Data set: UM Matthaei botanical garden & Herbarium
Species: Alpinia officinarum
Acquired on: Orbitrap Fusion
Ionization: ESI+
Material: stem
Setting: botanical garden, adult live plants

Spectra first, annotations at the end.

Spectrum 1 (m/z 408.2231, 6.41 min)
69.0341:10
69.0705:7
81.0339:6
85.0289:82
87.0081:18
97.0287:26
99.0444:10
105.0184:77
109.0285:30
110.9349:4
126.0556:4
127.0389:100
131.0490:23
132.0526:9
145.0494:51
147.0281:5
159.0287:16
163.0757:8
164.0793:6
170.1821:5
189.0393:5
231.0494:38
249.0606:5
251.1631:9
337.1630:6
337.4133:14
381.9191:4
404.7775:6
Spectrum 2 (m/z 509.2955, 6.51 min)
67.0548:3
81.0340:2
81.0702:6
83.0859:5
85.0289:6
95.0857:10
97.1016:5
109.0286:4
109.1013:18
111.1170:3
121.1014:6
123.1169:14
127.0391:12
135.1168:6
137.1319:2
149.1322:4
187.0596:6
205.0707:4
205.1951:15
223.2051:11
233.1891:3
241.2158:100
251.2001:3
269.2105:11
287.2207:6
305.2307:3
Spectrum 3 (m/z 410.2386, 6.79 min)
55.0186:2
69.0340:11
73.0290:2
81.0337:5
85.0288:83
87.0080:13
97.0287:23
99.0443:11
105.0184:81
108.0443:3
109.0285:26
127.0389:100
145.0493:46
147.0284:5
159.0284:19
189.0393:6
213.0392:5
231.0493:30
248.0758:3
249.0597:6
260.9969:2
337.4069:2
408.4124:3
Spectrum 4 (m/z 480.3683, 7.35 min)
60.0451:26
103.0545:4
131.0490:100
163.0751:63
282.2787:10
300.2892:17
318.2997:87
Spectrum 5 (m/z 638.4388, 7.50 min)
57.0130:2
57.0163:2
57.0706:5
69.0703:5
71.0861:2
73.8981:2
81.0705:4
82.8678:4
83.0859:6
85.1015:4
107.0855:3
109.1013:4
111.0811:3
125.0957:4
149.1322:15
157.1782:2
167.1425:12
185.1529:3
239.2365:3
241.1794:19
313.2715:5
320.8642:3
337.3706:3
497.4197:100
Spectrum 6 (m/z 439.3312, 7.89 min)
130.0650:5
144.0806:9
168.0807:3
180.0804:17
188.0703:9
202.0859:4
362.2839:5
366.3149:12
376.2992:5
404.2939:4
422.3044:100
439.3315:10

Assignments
1 (408.2231): Likely formula C18H30O9 ([M+NH4]+, ion C18H34NO9+).
Peak formulas, by exact mass: 69.0341 = C4H5O+ | 69.0705 = C5H9+ | 81.0339 = C5H5O+ | 85.0289 = C4H5O2+ | 87.0081 = C3H3O3+ | 97.0287 = C5H5O2+ | 99.0444 = C5H7O2+ | 105.0184 = C3H5O4+ | 109.0285 = C6H5O2+ | 127.0389 = C6H7O3+ | 131.0490 = C9H7O+ | 145.0494 = C6H9O4+ | 147.0281 = C5H7O5+ | 159.0287 = C6H7O5+ | 163.0757 = C10H11O2+ | 189.0393 = C7H9O6+ | 249.0606 = C9H13O8+ (C9H21NO lost)
2 (509.2955): Likely formula C24H44O11 ([M+H]+, ion C24H45O11+). Likely class: Saccharolipids.
Structure candidates for C24H44O11 [M+H]+, most likely first: Ustilagic acid C, CC(=O)OCC1OC(OCC(O)CCCCCCCCCCCCC(O)C(=O)O)C(O)C(O)C1O 0.11 | not listed 0.89
Peak formulas, by exact mass: 81.0702 = C6H9+ | 83.0859 = C6H11+ | 85.0289 = C4H5O2+ | 95.0857 = C7H11+ | 97.1016 = C7H13+ | 109.0286 = C6H5O2+ | 109.1013 = C8H13+ | 121.1014 = C9H13+ | 123.1169 = C9H15+ | 127.0391 = C6H7O3+ | 135.1168 = C10H15+ | 149.1322 = C11H17+ | 187.0596 = C8H11O5+ | 205.1951 = C15H25+ | 223.2051 = C15H27O+ | 241.2158 = C15H29O2+ | 269.2105 = C16H29O3+ | 287.2207 = C16H31O4+
3 (410.2386): Likely formula C18H32O9 ([M+NH4]+, ion C18H36NO9+). Likely class: Fatty Acyls.
Structure candidates for C18H32O9 [M+NH4]+, most likely first: CCCCCCCCCOC1OC(COC(=O)CC(=O)O)C(O)C(O)C1O (in silico) 0.13 | not listed 0.87
Peak formulas, by exact mass: 69.0340 = C4H5O+ | 81.0337 = C5H5O+ | 85.0288 = C4H5O2+ | 87.0080 = C3H3O3+ | 97.0287 = C5H5O2+ | 99.0443 = C5H7O2+ | 105.0184 = C3H5O4+ | 109.0285 = C6H5O2+ | 127.0389 = C6H7O3+ | 145.0493 = C6H9O4+ | 147.0284 = C5H7O5+ | 159.0284 = C6H7O5+ | 189.0393 = C7H9O6+ | 213.0392 = C9H9O6+ (C9H27NO3 lost)
4 (480.3683): Likely formula C28H49NO5 ([M+H]+, ion C28H50NO5+). Likely class: Phenols.
Structure candidates for C28H49NO5 [M+H]+, most likely first: CCCCCCCCCCCCCCC(O)C(O)C(CO)NCC=Cc1ccc(O)c(OC)c1 (in silico) 0.10 | not listed 0.90
Peak formulas, by exact mass: 60.0451 = C2H6NO+ | 103.0545 = C8H7+ | 131.0490 = C9H7O+ | 163.0751 = C10H11O2+ | 282.2787 = C18H36NO+ (C10H14O4 lost) | 300.2892 = C18H38NO2+ (C10H12O3 lost) | 318.2997 = C18H40NO3+ (C10H10O2 lost)
5 (638.4388): The ion is C32H65NO9P+. Likely class: Glycerophospholipids.
Peak formulas, by exact mass: 57.0706 = C4H9+ | 69.0703 = C5H9+ | 81.0705 = C6H9+ | 83.0859 = C6H11+ | 109.1013 = C8H13+ | 149.1322 = C11H17+ | 167.1425 = C11H19O+ | 241.1794 = C14H25O3+ | 497.4197 = C30H57O5+ (C2H8NO4P lost)
6 (439.3312): The ion is C28H43N2O2+.
Peak formulas, by exact mass: 130.0650 = C9H8N+ | 144.0806 = C10H10N+ | 180.0804 = C13H10N+ | 188.0703 = C11H10NO2+ | 362.2839 = C26H36N+ (C2H7NO2 lost) | 366.3149 = C26H40N+ (C2H3NO2 lost) | 376.2992 = C27H38N+ (CH5NO2 lost) | 422.3044 = C28H40NO2+ (NH3 lost) | 439.3315 = C28H43N2O2+ precursor
